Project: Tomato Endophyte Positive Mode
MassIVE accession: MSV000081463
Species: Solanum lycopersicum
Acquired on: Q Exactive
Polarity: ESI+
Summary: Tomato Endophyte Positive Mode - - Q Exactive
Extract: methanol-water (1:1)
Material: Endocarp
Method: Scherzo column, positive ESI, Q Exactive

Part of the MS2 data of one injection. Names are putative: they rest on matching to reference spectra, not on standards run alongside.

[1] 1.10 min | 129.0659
> 20 %: 129.0660 [C5H9N2O2+ precursor], 84.0446 [C4H6NO+ (CH3NO lost)], 83.0606 [C4H7N2+ (CH2O2 lost)]. ≤ 20 %: 85.0286, 84.0810.
-> The ion is C5H9N2O2+. Class: Carboxylic acids and derivatives.
Possible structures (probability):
  Glutamine, NC(=O)CCC(N)C(=O)O as [M+H-H2O]+ 0.30
  2-Amino-4-cyanobutanoic acid, N#CCCC(N)C(=O)O as [M+H]+ 0.17
  5-amino-3,4-dihydro-2H-pyrrole-2-carboxylic acid, NC1=NC(C(=O)O)CC1 as [M+H]+ 0.06
  not listed 0.47

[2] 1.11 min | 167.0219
> 20 %: 75.0273, 74.0241 [C2H4NO2+ (C3H4KN lost)].
-> The ion is C5H8KN2O2+. Class: Carboxylic acids and derivatives. This ion alone may not settle the call.

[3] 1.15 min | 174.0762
> 20 %: 174.0764 [C7H12NO4+ precursor], 128.0708 [C6H10NO2+ (CH2O2 lost)]. ≤ 20 %: 156.0657 [C7H10NO3+ (H2O lost)], 130.0502 [C5H8NO3+ (C2H4O lost)], 110.0601 [C6H8NO+ (CH2O2 + H2O lost)], 85.0286 [C4H5O2+ (C3H7NO2 lost)], 84.0446 [C4H6NO+ (C3H6O3 lost)], 82.0654 [C5H8N+ (C2H4O4 lost)], 70.0655, 70.0292.
-> Level 3: related to the [M+H]+ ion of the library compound, CCCNC(CCC(=O)O)C(=O)O, with -CH4 (-16.0313 Da). (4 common, 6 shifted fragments) Likely C7H11NO4, observed as [M+H]+. The scaffold is a hypothesis.

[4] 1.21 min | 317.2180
> 20 %: 317.2190 [C14H29N4O4+ precursor], 129.1024 [C6H13N2O+], 86.0966 [C5H12N+], 84.0810 [C5H10N+], 72.0811 [C4H10N+]. ≤ 20 %: 161.1287 [C7H17N2O2+], 147.1129 [C6H15N2O2+], 147.0766 [C5H11N2O3+], 144.1021 [C7H14NO2+], 143.1181 [C7H15N2O+], 130.0864 [C6H12NO2+], 130.0500 [C5H8NO3+], 116.0707 [C5H10NO2+], 70.0655 [C4H8N+].
-> C14H29N4O4+; most likely C14H28N4O4 as [M+H]+. No structure assigned.

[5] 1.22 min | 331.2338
> 20 %: 331.2356 [C15H31N4O4+ precursor], 161.1287 [C7H17N2O2+], 144.1021 [C7H14NO2+], 143.1181 [C7H15N2O+], 129.1024 [C6H13N2O+], 86.0966 [C5H12N+], 84.0810 [C5H10N+], 72.0811 [C4H10N+]. ≤ 20 %: 157.1339 [C8H17N2O+], 147.1129 [C6H15N2O2+], 147.0768 [C5H11N2O3+], 130.0866 [C6H12NO2+], 108.0808 [C7H10N+], 70.0655 [C4H8N+].
-> C15H31N4O4+; most likely C15H30N4O4 as [M+H]+. No structure assigned.

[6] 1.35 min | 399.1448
> 20 %: 250.0937 [C10H12N5O3+ (piece *CC1OC(n2cnc3c(N)ncnc32)C(O)C1O)], 136.0620 [C5H6N5+ protonated adenine], 102.0551 [C4H8NO2+], 97.0286 [C5H5O2+]. ≤ 20 %: 298.0966 [C11H16N5O3S+], 264.0903, 177.0071, 158.9968, 145.0319, 74.0603.
-> Neutral formula C15H22N6O5S ([M+H]+); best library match S-adenosyl-L-methionine, SMILES c12ncn(C3OC(C[S+](C)CCC(N)C(=O)[O-])C(O)C3O)c1ncnc2N. Class: 5-deoxyribonucleosides.

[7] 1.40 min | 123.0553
> 20 %: 123.0555 [C6H7N2O+ precursor], 80.0498 [C5H6N+ (HNCO lost)]. ≤ 20 %: 106.0290 [C6H4NO+ (NH3 lost)], 105.0371, 96.0445 [C5H6NO+ (HCN lost)], 95.0493, 77.0058.
-> [M+H]+ of C6H6N2O: Nicotinamide, NC(=O)c1cccnc1. Class: Pyridines and derivatives.
Possible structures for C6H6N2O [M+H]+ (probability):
  Nicotinamide, NC(=O)c1cccnc1 0.96
  not listed 0.04

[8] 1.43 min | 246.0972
> 20 %: 246.0975 [C10H16NO6+ precursor], 228.0870 [C10H14NO5+ (H2O lost)], 126.0552 [C6H8NO2+], 114.0552 [C5H8NO2+], 102.0551 [C4H8NO2+], 98.0602 [C5H8NO+], 97.0286 [C5H5O2+], 96.0445 [C5H6NO+], 86.0966 [C5H12N+], 85.0286 [C4H5O2+], 84.0446 [C4H6NO+]. ≤ 20 %: 182.0815 [C9H12NO3+ (CH2O2 + H2O lost)], 180.0658 [C9H10NO3+ (CH6O3 lost)], 144.0658 [C6H10NO3+].
-> The ion is C10H16NO6+.

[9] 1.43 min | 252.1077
> 20 %: 252.1079 [C9H18NO7+ precursor], 206.1028 [C8H16NO5+ (CH2O2 lost)], 87.0443 [C4H7O2+]. ≤ 20 %: 216.0872 [C9H14NO5+ (2 H2O lost)], 152.0709 [C8H10NO2+], 146.0813 [C6H12NO3+], 128.0708 [C6H10NO2+], 124.0758 [C7H10NO+], 120.0657 [C4H10NO3+], 114.0552 [C5H8NO2+], 104.0708 [C4H10NO2+], 98.0602 [C5H8NO+], 86.0602 [C4H8NO+], 84.0446 [C4H6NO+].
-> C9H18NO7+; most likely C9H17NO7 as [M+H]+. No structure assigned. Class: Carboxylic acids and derivatives.
Possible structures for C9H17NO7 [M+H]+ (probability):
  O=C(O)CCC(NCC(O)C(O)CO)C(=O)O 0.13
  not listed 0.87

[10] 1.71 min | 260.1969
> 20 %: 260.1969 [C12H26N3O3+ precursor], 147.0766 [C5H11N2O3+], 144.1021 [C7H14NO2+], 130.0500 [C5H8NO3+], 86.0966 [C5H12N+], 84.0810 [C5H10N+]. ≤ 20 %: 243.1705 [C12H23N2O3+ (NH3 lost)], 161.1287 [C7H17N2O2+ (C5H9NO lost)], 147.1129 [C6H15N2O2+], 130.0863 [C6H12NO2+], 129.1023 [C6H13N2O+], 84.0446 [C4H6NO+], 72.0811 [C4H10N+].
-> C12H26N3O3+; most likely C12H25N3O3 as [M+H]+. No structure assigned. Class: Carboxylic acids and derivatives.

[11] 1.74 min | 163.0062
> 20 %: 89.0057 [C3H5OS+ (C2H2O3 lost)]. ≤ 20 %: 117.0006 [C4H5O2S+ (CH2O2 lost)], 105.0007 [C3H5O2S+ (C2H2O2 lost)], 102.9850 [C3H3O2S+ (C2H4O2 lost)], 86.9901 [C3H3OS+ (C2H4O3 lost)], 85.0286 [C4H5O2+ (CH2O2S lost)], 73.0110 [C3H5S+ (C2H2O4 lost)].
-> The ion is C5H7O4S+.

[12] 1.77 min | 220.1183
> 20 %: 220.1180 [C9H18NO5+ precursor], 202.1073 [C9H16NO4+ (H2O lost)], 192.0658, 184.0971 [C9H14NO3+ (2 H2O lost)], 174.1128 [C8H16NO3+ (CH2O2 lost)], 156.1022 [C8H14NO2+ (CH2O2 + H2O lost)], 138.0915 [C8H12NO+ (CH6O4 lost)], 130.0501 [C5H8NO3+ (C4H10O2 lost)], 110.0966 [C7H12N+], 84.0446 [C4H6NO+], 72.0811 [C4H10N+]. ≤ 20 %: 114.0552 [C5H8NO2+], 102.0551 [C4H8NO2+], 86.0966 [C5H12N+].
-> C9H18NO5+; most likely C9H17NO5 as [M+H]+. No structure assigned. Class: Carboxylic acids and derivatives.
Possible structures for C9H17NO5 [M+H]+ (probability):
  2-(2-hydroxybutylamino)pentanedioic acid, CCC(O)CNC(CCC(=O)O)C(=O)O 0.11
  CC(O)C(C)NC(CCC(=O)O)C(=O)O (in silico) 0.08
  O=C(O)CCC(NCCCCO)C(=O)O (in silico) 0.03
  not listed 0.78

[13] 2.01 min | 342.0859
> 20 %: 324.0750 [C11H18NO8S+ (H2O lost)], 306.0638 [C11H16NO7S+ (2 H2O lost)], 258.0431 [C10H12NO5S+ (CH8O4 lost)], 180.0327 [C5H10NO4S+], 163.0062 [C5H7O4S+], 96.0445 [C5H6NO+], 89.0057 [C3H5OS+]. ≤ 20 %: 278.0693 [C10H16NO6S+ (CH2O2 + H2O lost)], 192.0326 [C6H10NO4S+], 146.0272 [C5H8NO2S+], 135.0111 [C4H7O3S+], 134.0271 [C4H8NO2S+], 127.0391 [C6H7O3+], 117.0006 [C4H5O2S+].
-> C11H20NO9S+; most likely C11H19NO9S as [M+H]+. No structure assigned. Class: Carboxylic acids and derivatives.
Possible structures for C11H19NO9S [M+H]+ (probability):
  O=C(O)CSCC(NCC(=O)C(O)C(O)C(O)CO)C(=O)O (in silico) 0.19
  not listed 0.81

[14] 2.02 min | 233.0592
> 20 %: 233.0602 [C8H13N2O4S+ precursor], 84.0446 [C4H6NO+], 76.0219 [C2H6NS+]. ≤ 20 %: 187.1079, 187.0538 [C7H11N2O2S+ (CH2O2 lost)], 170.0273 [C7H8NO2S+ (CH5NO2 lost)], 152.0708 [C8H10NO2+ (H3NO2S lost)], 141.0483 [C6H9N2S+ (C2H4O4 lost)], 130.0501 [C5H8NO3+], 118.0864 [C5H12NO2+], 88.0395 [C3H6NO2+], 86.0966 [C5H12N+], 83.0606 [C4H7N2+], 72.0811 [C4H10N+].
-> The ion is C8H13N2O4S+. Class: Carboxylic acids and derivatives.

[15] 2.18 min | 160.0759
> 20 %: 160.0760 [C10H10NO+ precursor], 132.0810 [C9H10N+ (CO lost)]. ≤ 20 %: 142.0865, 142.0657 [C10H8N+ (H2O lost)], 133.0649 [C9H9O+ (HCN lost)], 125.0599, 118.0653 [C8H8N+ (C2H2O lost)], 117.0574 [C8H7N+•], 115.0544 [C9H7+ (CH3NO lost)], 114.0915, 113.9639, 98.0602, 87.0443, 79.0545 [C6H7+ (C4H3NO lost)].
-> The ion is C10H10NO+.
Possible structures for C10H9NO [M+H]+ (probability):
  Indole-3-acetaldehyde, O=CCc1c[nH]c2ccccc12 0.11
  not listed 0.89

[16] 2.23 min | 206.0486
> 20 %: 206.0487 [C7H12NO4S+ precursor], 142.0324 [C6H8NOS+ (CH2O2 + H2O lost)], 85.0286 [C4H5O2+], 84.0446 [C4H6NO+], 80.0498 [C5H6N+]. ≤ 20 %: 189.0219 [C7H9O4S+ (NH3 lost)], 188.0379 [C7H10NO3S+ (H2O lost)], 160.0430 [C6H10NO2S+ (CH2O2 lost)], 122.0272 [C3H8NO2S+ (C4H4O2 lost)], 114.0374 [C5H8NS+ (C2H4O4 lost)], 105.0007 [C3H5O2S+], 102.0551 [C4H8NO2+], 86.9901 [C3H3OS+], 81.0338 [C5H5O+].
-> C7H12NO4S+; most likely C7H11NO4S as [M+H]+. No structure assigned. Class: Carboxylic acids and derivatives.
Possible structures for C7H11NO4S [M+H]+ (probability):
  4-[[(1R)-1-carboxy-2-sulfanylethyl]amino]but-2-enoic acid, O=C(O)C=CCNC(CS)C(=O)O 0.17
  O=C(O)CCC1NC(C(=O)O)CS1 (in silico) 0.13
  4-[(2R)-2-amino-2-carboxyethyl]sulfanylbut-2-enoic acid, NC(CSCC=CC(=O)O)C(=O)O 0.04
  not listed 0.66

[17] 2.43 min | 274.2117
> 20 %: 274.2126 [C13H28N3O3+ precursor], 161.1287 [C7H17N2O2+], 144.1021 [C7H14NO2+], 129.1024 [C6H13N2O+], 86.0966 [C5H12N+], 84.0810 [C5H10N+]. ≤ 20 %: 256.2013 [C13H26N3O2+ (H2O lost)], 242.1870 [C12H24N3O2+ (CH4O lost)], 161.0927 [C6H13N2O3+], 144.0659 [C6H10NO3+], 130.0502 [C5H8NO3+], 97.0286, 84.0446 [C4H6NO+].
-> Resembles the [M+H]+ spectrum of H-Lys-Leu-OH (CC(C)CC(NC(=O)C(N)CCCCN)C(=O)O, m/z 260.1969); the precursor differs by +CH2. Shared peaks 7, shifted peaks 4. So [M+H]+ of C13H27N3O3. The scaffold is a hypothesis.

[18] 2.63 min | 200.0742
> 20 %: 200.0742 [C9H14NO2S+ precursor], 96.0809 [C6H10N+]. ≤ 20 %: 182.1178, 182.0811, 182.0453, 172.0760, 154.0866 [C8H12NO2+ (CH2S lost)], 154.0676, 140.0707 [C7H10NO2+ (C2H4S lost)], 136.0759 [C8H10NO+ (CH4OS lost)], 131.0166 [C5H7O2S+ (C4H7N lost)], 126.0915 [C7H12NO+ (C2H2OS lost)], 84.0446 [C4H6NO+], 70.0655 [C4H8N+].
-> The ion is C9H14NO2S+. Class: Carboxylic acids and derivatives.
Possible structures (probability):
  2-cyclopentyl-4,5-dihydro-1,3-thiazole-4-carboxylic acid, O=C(O)C1CSC(C2CCCC2)=N1 as [M+H]+ 0.06
  2-(cyclopentanecarbonylamino)-3-sulfanylpropanoic acid, O=C(NC(CS)C(=O)O)C1CCCC1 as [M+H-H2O]+ 0.04
  not listed 0.90

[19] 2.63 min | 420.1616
> 20 %: 402.1514 [C16H24N3O9+ (H2O lost)], 301.1029 [C12H17N2O7+], 114.0552 [C5H8NO2+]. ≤ 20 %: 286.1388, 257.1136 [C11H17N2O5+], 241.0823 [C10H13N2O5+], 218.0664 [C8H12NO6+], 201.0875 [C8H13N2O4+], 200.0556 [C8H10NO5+], 186.0762 [C8H12NO4+], 185.0924 [C8H13N2O3+], 182.0450 [C8H8NO4+], 86.0602 [C4H8NO+], 70.0656 [C4H8N+].
-> C16H26N3O10+; most likely C16H25N3O10 as [M+H]+. No structure assigned. Class: Carboxylic acids and derivatives.

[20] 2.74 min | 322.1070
> 20 %: 233.0594 [C8H13N2O4S+ (C3H7NO2 lost)], 193.0645 [C6H13N2O3S+], 176.0378 [C6H10NO3S+], 175.1193, 144.0116 [C5H6NO2S+], 130.0501 [C5H8NO3+], 116.0166 [C4H6NOS+], 90.0551 [C3H8NO2+], 84.0446 [C4H6NO+], 76.0219 [C2H6NS+], 70.0655 [C4H8N+]. ≤ 20 %: 305.1604, 120.0809 [C8H10N+], 90.0373 [C3H8NS+].
-> C11H20N3O6S+; most likely C11H19N3O6S as [M+H]+. No structure assigned. Class: Carboxylic acids and derivatives.
Possible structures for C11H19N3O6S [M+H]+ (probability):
  COC(=O)CNC(=O)C(CS)NC(=O)CCC(N)C(=O)O 0.44
  not listed 0.56

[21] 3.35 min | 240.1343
> 20 %: 240.1335 [C11H18N3O3+ precursor], 156.0771 [C6H10N3O2+ (C5H8O lost)], 110.0714 [C5H8N3+]. ≤ 20 %: 194.1299 [C10H16N3O+ (CH2O2 lost)], 95.0605 [C5H7N2+].
-> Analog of C4:0 N-Acyl Histidine (CCCC(=O)NC(Cc1c[nH]cn1)C(=O)O); mass difference +14.0157, +CH2. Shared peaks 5, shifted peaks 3. Ion C11H18N3O3+, neutral C11H17N3O3. Probably one more CH2 (methylated form or homolog); the site is not known.

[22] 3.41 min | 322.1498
> 20 %: 115.0391 [C5H7O3+]. ≤ 20 %: 160.0759 [C10H10NO+], 142.0653, 87.0442 [C4H7O2+], 85.0286 [C4H5O2+].
-> Tentative composition C13H24NO8+.

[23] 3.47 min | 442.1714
> 20 %: 120.0810 [C8H10N+], 115.0391 [C5H7O3+]. ≤ 20 %: 166.0866 [C9H12NO2+], 87.0442 [C4H7O2+], 85.0286 [C4H5O2+], 84.0447.
-> C20H28NO10+; most likely C20H27NO10 as [M+H]+. No structure assigned. Class: Carboxylic acids and derivatives.
Possible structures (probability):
  O=C(CCCC(=O)OC1OC(CO)C(O)C(O)C1O)NC(Cc1ccccc1)C(=O)O as [M+H]+ (in silico) 0.09
  C=C(C(=O)OCC1OC(OC(=O)C=Cc2ccccc2)C(O)C(O)C1O)C(O)CO as [M+NH4]+ 0.05
  COC(=O)CCC(=O)NC(Cc1ccccc1)C(=O)OC1OC(CO)C(O)C(O)C1O as [M+H]+ (in silico) 0.03
  not listed 0.83

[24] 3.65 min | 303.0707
> 20 %: 303.0707 [C12H15O9+ precursor], 127.0391 [C6H7O3+]. ≤ 20 %: 285.0605 [C12H13O8+ (H2O lost)], 257.0660 [C11H13O7+ (CH2O2 lost)], 239.0552 [C11H11O6+ (CH2O2 + H2O lost)], 172.1081, 169.0498 [C8H9O4+], 155.0341 [C7H7O4+], 141.0185 [C6H5O4+], 135.0442 [C8H7O2+], 130.0864, 99.0442 [C5H7O2+], 95.0128 [C5H3O2+], 86.0966.
-> Formula only (level 4): ion C12H15O9+; adduct uncertain.

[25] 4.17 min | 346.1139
> 20 %: 184.0608 [C8H10NO4+], 166.0503 [C8H8NO3+], 148.0396 [C8H6NO2+]. ≤ 20 %: 185.1652, 86.0967 [C5H12N+], 72.0812 [C4H10N+].
-> The ion is C14H20NO9+.

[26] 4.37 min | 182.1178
> 20 %: 182.1178 [C10H16NO2+ precursor], 137.0599 [C8H9O2+ (C2H7N lost)], 133.0650 [C9H9O+ (CH7NO lost)], 105.0700 [C8H9+ (C2H7NO2 lost)]. ≤ 20 %: 165.0913 [C10H13O2+ (NH3 lost)], 136.0758 [C8H10NO+ (C2H6O lost)].
-> The ion is C10H16NO2+. Class: Phenols.

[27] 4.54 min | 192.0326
> 20 %: 146.0273 [C5H8NO2S+ (CH2O2 lost)], 100.0217 [C4H6NS+ (C2H4O4 lost)], 88.0395 [C3H6NO2+]. ≤ 20 %: 192.0337 [C6H10NO4S+ precursor], 175.0063, 148.0759, 147.0680, 146.0598, 129.0007, 118.0653, 105.0007 [C3H5O2S+ (C3H5NO2 lost)], 86.9901 [C3H3OS+].
-> C6H10NO4S+; most likely C6H9NO4S as [M+H]+. No structure assigned. Class: Carboxylic acids and derivatives.
Possible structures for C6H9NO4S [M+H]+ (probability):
  2-methyl-1,3-thiazolidine-2,4-dicarboxylic acid, CC1(C(=O)O)NC(C(=O)O)CS1 0.50
  2-(carboxymethyl)-1,3-thiazolidine-4-carboxylic acid, O=C(O)CC1NC(C(=O)O)CS1 0.08
  2-methyl-1,3-thiazolidine-2,5-dicarboxylic acid, CC1(C(=O)O)NCC(C(=O)O)S1 0.05
  thiomorpholine-3,5-dicarboxylic acid, O=C(O)C1CSCC(C(=O)O)N1 0.04
  not listed 0.33

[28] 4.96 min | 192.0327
> 20 %: 148.0759, 146.0273 [C5H8NO2S+ (CH2O2 lost)], 100.0217 [C4H6NS+ (C2H4O4 lost)], 88.0395 [C3H6NO2+]. ≤ 20 %: 192.0355, 175.0062, 164.0708, 147.0681, 146.0599, 130.0654, 129.0007, 118.0653, 105.0007 [C3H5O2S+ (C3H5NO2 lost)], 86.9901 [C3H3OS+].
-> C6H10NO4S+; most likely C6H9NO4S as [M+H]+. No structure assigned. Class: Carboxylic acids and derivatives.
Possible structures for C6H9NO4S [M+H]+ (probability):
  2-methyl-1,3-thiazolidine-2,4-dicarboxylic acid, CC1(C(=O)O)NC(C(=O)O)CS1 0.50
  2-(carboxymethyl)-1,3-thiazolidine-4-carboxylic acid, O=C(O)CC1NC(C(=O)O)CS1 0.08
  2-methyl-1,3-thiazolidine-2,5-dicarboxylic acid, CC1(C(=O)O)NCC(C(=O)O)S1 0.05
  thiomorpholine-3,5-dicarboxylic acid, O=C(O)C1CSCC(C(=O)O)N1 0.04
  not listed 0.33

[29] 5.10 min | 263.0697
> 20 %: 170.0273 [C7H8NO2S+ (C2H7NO3 lost)], 142.0324 [C6H8NOS+]. ≤ 20 %: 263.0692 [C9H15N2O5S+ precursor], 245.0594 [C9H13N2O4S+ (H2O lost)], 216.9931, 160.0429 [C6H10NO2S+], 116.0166 [C4H6NOS+], 114.0374 [C5H8NS+], 102.0551 [C4H8NO2+], 97.0108 [C5H5S+], 85.0286 [C4H5O2+], 84.0447 [C4H6NO+], 80.0497 [C5H6N+], 76.0218 [C2H6NS+].
-> The ion is C9H15N2O5S+. Class: Carboxylic acids and derivatives.
Possible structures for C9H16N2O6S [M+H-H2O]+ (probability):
  O=C(O)CCC(O)NC(CS)C(=O)NCC(=O)O (in silico) 0.16
  not listed 0.84

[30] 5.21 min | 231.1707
> 20 %: 86.0966 [C5H12N+], 84.0810 [C5H10N+], 72.0812 [C4H10N+]. ≤ 20 %: 231.1706 [C11H23N2O3+ precursor], 185.1651 [C10H21N2O+ (CH2O2 lost)], 168.1386, 161.0124, 132.1022 [C6H14NO2+ (C5H9NO lost)], 130.0865.
-> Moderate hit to ValylIsoleucine, CCC(C)C(NC(=O)C(N)C(C)C)C(=O)O; C11H22N2O3 as [M+H]+. The formula is firmer than the structure. Belongs to Organic acids and derivatives / Carboxylic acids and derivatives.
